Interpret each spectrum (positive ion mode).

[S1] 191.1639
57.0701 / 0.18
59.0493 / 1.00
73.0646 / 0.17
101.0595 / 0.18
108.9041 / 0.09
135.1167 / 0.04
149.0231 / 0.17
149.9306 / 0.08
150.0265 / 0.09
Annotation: Ion C10H23O3+, likely [M+H]+ of C10H22O3; structure open. Likely class: Organooxygen compounds. Estimated probability 0.97. RT 10.7 min.
Peak assignments: 57.0701 = C4H9+; 59.0493 = C3H7O+; 73.0646 = C4H9O+; 101.0595 = C5H9O2+
Possible structures for C10H22O3 [M+H]+ (probability): 1-(1-butoxypropan-2-yloxy)propan-2-ol, CCCCOCC(C)OCC(C)O (17%); 3-(3-butoxypropoxy)propan-1-ol, CCCCOCCCOCCCO (in silico) (3%); none of these (80%)

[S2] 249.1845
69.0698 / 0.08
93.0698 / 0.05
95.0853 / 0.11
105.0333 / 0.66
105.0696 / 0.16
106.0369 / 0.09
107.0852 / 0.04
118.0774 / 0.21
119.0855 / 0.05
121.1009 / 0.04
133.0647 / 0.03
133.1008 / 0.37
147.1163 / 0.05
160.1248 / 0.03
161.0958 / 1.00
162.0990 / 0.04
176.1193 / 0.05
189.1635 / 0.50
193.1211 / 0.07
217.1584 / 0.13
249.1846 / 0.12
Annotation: The ion is C16H25O2+. Estimated probability 1.00. RT 10.7 min.
Peak assignments: 69.0698 = C5H9+; 93.0698 = C7H9+; 95.0853 = C7H11+; 105.0333 = C7H5O+; 105.0696 = C8H9+; 107.0852 = C8H11+; 118.0774 = C9H10+•; 119.0855 = C9H11+; 133.1008 = C10H13+; 147.1163 = C11H15+; 161.0958 = C11H13O+; 189.1635 = C14H21+; 193.1211 = C12H17O2+; 217.1584 = C15H21O+; 249.1846 = C16H25O2+ (precursor)

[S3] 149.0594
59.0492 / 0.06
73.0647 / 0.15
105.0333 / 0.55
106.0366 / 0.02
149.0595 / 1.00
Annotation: The ion is C9H9O2+. Estimated probability 0.98. RT 10.8 min.
Peak assignments: 105.0333 = C7H5O+; 149.0595 = C9H9O2+ (precursor)
Possible structures (probability): 2-Hydroxyethyl benzoate, O=C(OCCO)c1ccccc1 as [M+H-H2O]+ (18%); Vinyl benzoate, C=COC(=O)c1ccccc1 as [M+H]+ (5%); Cinnamic acid, O=C(O)C=Cc1ccccc1 as [M+H]+ (4%); none of these (73%)

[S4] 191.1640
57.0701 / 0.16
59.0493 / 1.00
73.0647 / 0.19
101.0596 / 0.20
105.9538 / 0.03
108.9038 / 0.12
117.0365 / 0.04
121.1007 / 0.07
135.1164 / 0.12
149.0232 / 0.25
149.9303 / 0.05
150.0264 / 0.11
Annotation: Ion C10H23O3+, likely [M+H]+ of C10H22O3; structure open. Likely class: Organooxygen compounds. Estimated probability 0.96. RT 10.9 min.
Peak assignments: 57.0701 = C4H9+; 59.0493 = C3H7O+; 73.0647 = C4H9O+; 101.0596 = C5H9O2+; 121.1007 = C9H13+
Possible structures for C10H22O3 [M+H]+ (probability): 1-(1-butoxypropan-2-yloxy)propan-2-ol, CCCCOCC(C)OCC(C)O (17%); 3-(3-butoxypropoxy)propan-1-ol, CCCCOCCCOCCCO (in silico) (3%); none of these (80%)

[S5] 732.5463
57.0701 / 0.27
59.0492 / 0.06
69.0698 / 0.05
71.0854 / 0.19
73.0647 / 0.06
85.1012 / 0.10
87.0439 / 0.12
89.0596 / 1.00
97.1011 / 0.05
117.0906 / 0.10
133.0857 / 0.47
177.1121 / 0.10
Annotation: Ion C36H78NO13+, likely [M+NH4]+ of C36H74O13; structure open. Likely class: Organooxygen compounds. Estimated probability 0.91. RT 10.9 min.
Peak assignments: 57.0701 = C4H9+; 59.0492 = C3H7O+; 69.0698 = C5H9+; 71.0854 = C5H11+; 73.0647 = C4H9O+; 85.1012 = C6H13+; 87.0439 = C4H7O2+; 89.0596 = C4H9O2+; 97.1011 = C7H13+; 117.0906 = C6H13O2+; 133.0857 = C6H13O3+; 177.1121 = C8H17O4+
Possible structures for C36H74O13 [M+NH4]+ (probability): CCCCCCCCCCCCOCCOCCOCCOCCOCCOCCOCCOCCOCCOCCOCCOCCO (46%); none of these (54%)

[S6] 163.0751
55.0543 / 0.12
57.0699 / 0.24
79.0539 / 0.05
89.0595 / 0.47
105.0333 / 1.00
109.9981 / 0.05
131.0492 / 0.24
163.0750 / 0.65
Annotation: The ion is C10H11O2+. May be an in-source fragment. Estimated probability 1.00. RT 10.9 min.
Peak assignments: 55.0543 = C4H7+; 79.0539 = C6H7+; 105.0333 = C7H5O+; 131.0492 = C9H7O+; 163.0750 = C10H11O2+ (precursor)

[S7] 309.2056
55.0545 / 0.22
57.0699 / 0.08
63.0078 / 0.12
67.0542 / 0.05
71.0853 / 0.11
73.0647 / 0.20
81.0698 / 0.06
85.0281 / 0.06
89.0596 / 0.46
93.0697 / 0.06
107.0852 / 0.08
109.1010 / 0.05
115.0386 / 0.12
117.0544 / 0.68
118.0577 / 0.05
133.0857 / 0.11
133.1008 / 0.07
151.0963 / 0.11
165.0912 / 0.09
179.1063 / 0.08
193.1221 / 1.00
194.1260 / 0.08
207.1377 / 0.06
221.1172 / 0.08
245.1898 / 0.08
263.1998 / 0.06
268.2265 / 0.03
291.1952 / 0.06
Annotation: Tentative composition C18H29O4+. Estimated probability 0.90. RT 10.9 min.
Peak assignments: 55.0545 = C4H7+; 57.0699 = C4H9+; 63.0078 = CH3O3+; 67.0542 = C5H7+; 71.0853 = C5H11+; 73.0647 = C4H9O+; 81.0698 = C6H9+; 85.0281 = C4H5O2+; 93.0697 = C7H9+; 107.0852 = C8H11+; 109.1010 = C8H13+; 115.0386 = C5H7O3+; 117.0544 = C5H9O3+; 133.1008 = C10H13+; 151.0963 = C6H15O4+; 165.0912 = C10H13O2+; 179.1063 = C11H15O2+; 193.1221 = C12H17O2+; 207.1377 = C13H19O2+; 221.1172 = C13H17O3+; 245.1898 = C17H25O+; 263.1998 = C17H27O2+; 291.1952 = C18H27O3+

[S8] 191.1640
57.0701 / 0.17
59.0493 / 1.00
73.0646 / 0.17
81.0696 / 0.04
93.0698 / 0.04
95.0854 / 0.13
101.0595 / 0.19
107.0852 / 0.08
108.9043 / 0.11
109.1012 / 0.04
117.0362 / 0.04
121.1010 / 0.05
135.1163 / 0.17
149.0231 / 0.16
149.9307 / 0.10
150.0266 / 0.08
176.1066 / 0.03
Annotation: Ion C10H23O3+, likely [M+H]+ of C10H22O3; structure open. Likely class: Organooxygen compounds. Estimated probability 0.94. RT 11.0 min.
Peak assignments: 57.0701 = C4H9+; 59.0493 = C3H7O+; 73.0646 = C4H9O+; 81.0696 = C6H9+; 95.0854 = C7H11+; 101.0595 = C5H9O2+; 107.0852 = C8H11+; 121.1010 = C9H13+
Possible structures for C10H22O3 [M+H]+ (probability): 1-(1-butoxypropan-2-yloxy)propan-2-ol, CCCCOCC(C)OCC(C)O (17%); 3-(3-butoxypropoxy)propan-1-ol, CCCCOCCCOCCCO (in silico) (3%); none of these (80%)

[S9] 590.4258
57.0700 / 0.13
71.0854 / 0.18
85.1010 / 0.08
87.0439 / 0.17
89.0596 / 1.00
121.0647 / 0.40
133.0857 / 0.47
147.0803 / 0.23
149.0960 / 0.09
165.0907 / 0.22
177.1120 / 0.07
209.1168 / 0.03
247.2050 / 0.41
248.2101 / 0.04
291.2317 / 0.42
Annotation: Ion C31H60NO9+, likely [M+NH4]+ of C31H56O9; structure open. Likely class: Phenol ethers. Estimated probability 0.97. RT 11.0 min.
Peak assignments: 57.0700 = C4H9+; 71.0854 = C5H11+; 85.1010 = C6H13+; 87.0439 = C4H7O2+; 121.0647 = C8H9O+; 147.0803 = C10H11O+; 149.0960 = C10H13O+; 165.0907 = C10H13O2+; 247.2050 = C17H27O+; 291.2317 = C19H31O2+
Possible structures for C31H56O9 [M+NH4]+ (probability): CCCCCCCCCc1ccc(OCCOCCOCCOCCOCCOCCOCCOCCO)cc1 (42%); CCCCCCC(C)(C)c1ccc(OCCOCCOCCOCCOCCOCCOCCOCCO)cc1 (7%); CCC(C)CCC(CC)c1ccc(OCCOCCOCCOCCOCCOCCOCCOCCO)cc1 (3%); none of these (48%)

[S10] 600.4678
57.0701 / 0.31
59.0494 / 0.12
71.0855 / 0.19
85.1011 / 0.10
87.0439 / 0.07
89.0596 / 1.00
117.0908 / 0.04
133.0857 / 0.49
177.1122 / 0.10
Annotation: Polidocanol, C30H62O10, [M+NH4]+, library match (level 2). SMILES O(CCCCCCCCCCCC)CCOCCOCCOCCOCCOCCOCCOCCOCCO The spectrum does not place double bonds or branches. (Organic oxygen compounds / Organooxygen compounds). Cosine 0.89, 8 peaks. RT 11.1 min.
Peak assignments: 57.0701 = C4H9+; 71.0855 = C5H11+; 85.1011 = C6H13+; 89.0596 = C4H9O2+; 117.0908 = C6H13O2+; 133.0857 = C6H13O3+; 177.1122 = C8H17O4+

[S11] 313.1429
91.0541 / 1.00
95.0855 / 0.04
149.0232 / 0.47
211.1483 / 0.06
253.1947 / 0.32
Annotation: [M+H]+ of C19H20O4: Benzyl butyl phthalate, CCCCOC(=O)c1ccccc1C(=O)OCc1ccccc1, or an isomer much like it. Likely class: Benzene and substituted derivatives. Estimated probability 0.91. RT 11.1 min.
Peak assignments: 91.0541 = C7H7+; 149.0232 = C8H5O3+; 211.1483 = C16H19+
Possible structures for C19H20O4 [M+H]+ (probability): Benzyl butyl phthalate, CCCCOC(=O)c1ccccc1C(=O)OCc1ccccc1 (91%); none of these (9%)

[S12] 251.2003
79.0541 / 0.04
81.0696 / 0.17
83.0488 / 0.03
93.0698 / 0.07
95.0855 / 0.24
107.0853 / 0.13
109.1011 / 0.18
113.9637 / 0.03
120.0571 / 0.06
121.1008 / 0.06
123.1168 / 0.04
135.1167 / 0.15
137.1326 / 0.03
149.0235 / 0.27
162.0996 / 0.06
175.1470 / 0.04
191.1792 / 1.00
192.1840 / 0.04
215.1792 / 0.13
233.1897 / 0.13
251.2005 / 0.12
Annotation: Level 3: C16H26O2 | [M+H]+ | Sclareolide or isomer | CC1(C)CCCC2(C)C1CCC1(C)OC(=O)CC12. Class: Organoheterocyclic compounds > Naphthofurans. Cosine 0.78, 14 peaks. RT 11.2 min.
Peak assignments: 81.0696 = C6H9+; 93.0698 = C7H9+; 95.0855 = C7H11+; 107.0853 = C8H11+; 109.1011 = C8H13+; 121.1008 = C9H13+; 123.1168 = C9H15+; 135.1167 = C10H15+; 137.1326 = C10H17+; 175.1470 = C13H19+; 191.1792 = C14H23+; 215.1792 = C16H23+; 233.1897 = C16H25O+; 251.2005 = C16H27O2+ (precursor)

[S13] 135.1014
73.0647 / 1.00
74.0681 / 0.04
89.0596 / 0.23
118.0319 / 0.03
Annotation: The ion is C6H15O3+. Likely class: Organooxygen compounds. Estimated probability 1.00. RT 11.2 min.
Peak assignments: 73.0647 = C4H9O+; 89.0596 = C4H9O2+

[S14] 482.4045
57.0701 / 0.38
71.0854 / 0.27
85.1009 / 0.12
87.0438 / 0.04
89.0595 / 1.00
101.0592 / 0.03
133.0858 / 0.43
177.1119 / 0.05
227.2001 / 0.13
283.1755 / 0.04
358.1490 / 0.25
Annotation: Ion C25H56NO7+, likely [M+NH4]+ of C25H52O7; structure open. Likely class: Organooxygen compounds. Estimated probability 0.95. RT 11.2 min.
Peak assignments: 57.0701 = C4H9+; 71.0854 = C5H11+; 85.1009 = C6H13+; 227.2001 = C14H27O2+
Possible structures for C25H52O7 [M+NH4]+ (probability): CCCCCCCCCCCCCOCCOCCOCCOCCOCCOCCO (30%); CC(C)CCCCCCCCCCOCCOCCOCCOCCOCCOCCO (11%); none of these (59%)

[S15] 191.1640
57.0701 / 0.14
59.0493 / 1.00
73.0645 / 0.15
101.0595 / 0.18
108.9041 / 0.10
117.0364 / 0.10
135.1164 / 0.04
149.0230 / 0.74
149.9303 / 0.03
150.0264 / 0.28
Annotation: Ion C10H23O3+, likely [M+H]+ of C10H22O3; structure open. Likely class: Organooxygen compounds. Estimated probability 0.96. RT 11.2 min.
Peak assignments: 57.0701 = C4H9+; 59.0493 = C3H7O+; 73.0645 = C4H9O+; 101.0595 = C5H9O2+
Possible structures for C10H22O3 [M+H]+ (probability): 1-(1-butoxypropan-2-yloxy)propan-2-ol, CCCCOCC(C)OCC(C)O (17%); 3-(3-butoxypropoxy)propan-1-ol, CCCCOCCCOCCCO (in silico) (3%); none of these (80%)

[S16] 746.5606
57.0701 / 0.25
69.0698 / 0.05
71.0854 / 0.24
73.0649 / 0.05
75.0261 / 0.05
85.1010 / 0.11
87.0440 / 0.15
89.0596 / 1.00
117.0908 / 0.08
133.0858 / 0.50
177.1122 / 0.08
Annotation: Ion C37H80NO13+, likely [M+NH4]+ of C37H76O13; structure open. Likely class: Organooxygen compounds. Estimated probability 0.97. RT 11.2 min.
Peak assignments: 57.0701 = C4H9+; 69.0698 = C5H9+; 71.0854 = C5H11+; 73.0649 = C4H9O+; 85.1010 = C6H13+; 87.0440 = C4H7O2+; 89.0596 = C4H9O2+; 117.0908 = C6H13O2+; 133.0858 = C6H13O3+; 177.1122 = C8H17O4+
Possible structures for C37H76O13 [M+NH4]+ (probability): CCCCCCCCCCCCCOCCOCCOCCOCCOCCOCCOCCOCCOCCOCCOCCOCCO (30%); CC(C)CCCCCCCCCCOCCOCCOCCOCCOCCOCCOCCOCCOCCOCCOCCOCCO (6%); none of these (64%)

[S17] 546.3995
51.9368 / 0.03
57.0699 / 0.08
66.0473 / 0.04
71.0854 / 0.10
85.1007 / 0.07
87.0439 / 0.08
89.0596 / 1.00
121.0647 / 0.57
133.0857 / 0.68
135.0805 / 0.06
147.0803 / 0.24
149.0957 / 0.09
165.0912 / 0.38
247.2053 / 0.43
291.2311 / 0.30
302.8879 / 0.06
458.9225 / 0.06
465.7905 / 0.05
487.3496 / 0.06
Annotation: Ion C29H56NO8+, likely [M+NH4]+ of C29H52O8; structure open. Likely class: Phenol ethers. Estimated probability 0.97. RT 11.3 min.
Peak assignments: 57.0699 = C4H9+; 71.0854 = C5H11+; 85.1007 = C6H13+; 87.0439 = C4H7O2+; 121.0647 = C8H9O+; 135.0805 = C9H11O+; 147.0803 = C10H11O+; 149.0957 = C10H13O+; 165.0912 = C10H13O2+; 247.2053 = C17H27O+; 291.2311 = C19H31O2+
Possible structures for C29H52O8 [M+NH4]+ (probability): CCCCCCCCCc1ccc(OCCOCCOCCOCCOCCOCCOCCO)cc1 (49%); CCCCCCC(C)(C)c1ccc(OCCOCCOCCOCCOCCOCCOCCO)cc1 (6%); CCC(C)CCC(CC)c1ccc(OCCOCCOCCOCCOCCOCCOCCO)cc1 (5%); CC(C)CCCCCCc1ccc(OCCOCCOCCOCCOCCOCCOCCO)cc1 (3%); none of these (37%)

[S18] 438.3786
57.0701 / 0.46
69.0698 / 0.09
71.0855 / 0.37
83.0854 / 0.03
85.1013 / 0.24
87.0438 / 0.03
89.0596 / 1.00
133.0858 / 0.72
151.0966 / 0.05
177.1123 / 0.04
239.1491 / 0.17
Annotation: Ion C23H52NO6+, likely [M+NH4]+ of C23H48O6; structure open. Likely class: Organooxygen compounds. Estimated probability 0.97. RT 11.3 min.
Peak assignments: 57.0701 = C4H9+; 69.0698 = C5H9+; 71.0855 = C5H11+; 85.1013 = C6H13+; 151.0966 = C6H15O4+; 239.1491 = C10H23O6+
Possible structures for C23H48O6 [M+NH4]+ (probability): 2-[2-[2-[2-(2-tridecoxyethoxy)ethoxy]ethoxy]ethoxy]ethanol, CCCCCCCCCCCCCOCCOCCOCCOCCOCCO (30%); none of these (70%)

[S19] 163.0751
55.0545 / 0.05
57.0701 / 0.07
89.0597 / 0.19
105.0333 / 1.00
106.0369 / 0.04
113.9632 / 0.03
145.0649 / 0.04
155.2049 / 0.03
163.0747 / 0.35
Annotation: The ion is C10H11O2+. Estimated probability 1.00. RT 11.3 min.
Peak assignments: 55.0545 = C4H7+; 105.0333 = C7H5O+; 163.0747 = C10H11O2+ (precursor)

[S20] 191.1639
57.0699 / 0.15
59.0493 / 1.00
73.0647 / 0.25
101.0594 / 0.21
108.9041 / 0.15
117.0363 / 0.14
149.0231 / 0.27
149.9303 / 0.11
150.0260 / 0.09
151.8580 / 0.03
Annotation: Ion C10H23O3+, likely [M+H]+ of C10H22O3; structure open. Likely class: Organooxygen compounds. Estimated probability 0.97. RT 11.4 min.
Peak assignments: 57.0699 = C4H9+; 59.0493 = C3H7O+; 73.0647 = C4H9O+; 101.0594 = C5H9O2+
Possible structures for C10H22O3 [M+H]+ (probability): 1-(1-butoxypropan-2-yloxy)propan-2-ol, CCCCOCC(C)OCC(C)O (17%); 3-(3-butoxypropoxy)propan-1-ol, CCCCOCCCOCCCO (in silico) (3%); none of these (80%)

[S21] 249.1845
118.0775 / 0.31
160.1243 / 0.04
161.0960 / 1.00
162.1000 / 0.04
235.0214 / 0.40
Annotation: The ion is C16H25O2+. May be an in-source fragment. Estimated probability 1.00. RT 11.4 min.
Peak assignments: 118.0775 = C9H10+•; 161.0960 = C11H13O+

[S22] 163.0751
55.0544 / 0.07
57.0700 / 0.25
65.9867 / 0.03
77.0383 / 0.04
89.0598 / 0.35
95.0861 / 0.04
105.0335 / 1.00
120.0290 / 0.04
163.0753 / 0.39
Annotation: The ion is C10H11O2+. Estimated probability 1.00. RT 11.5 min.
Peak assignments: 55.0544 = C4H7+; 105.0335 = C7H5O+; 163.0753 = C10H11O2+ (precursor)

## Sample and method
The study covers: Bacteria, Fungi
Mass spectrometer: Q Exactive Plus
Method: reverse phase LC-MS/MS, Q Exactive Plus
Material: wood shavings extract
Extract: 50% methanol soak
Title: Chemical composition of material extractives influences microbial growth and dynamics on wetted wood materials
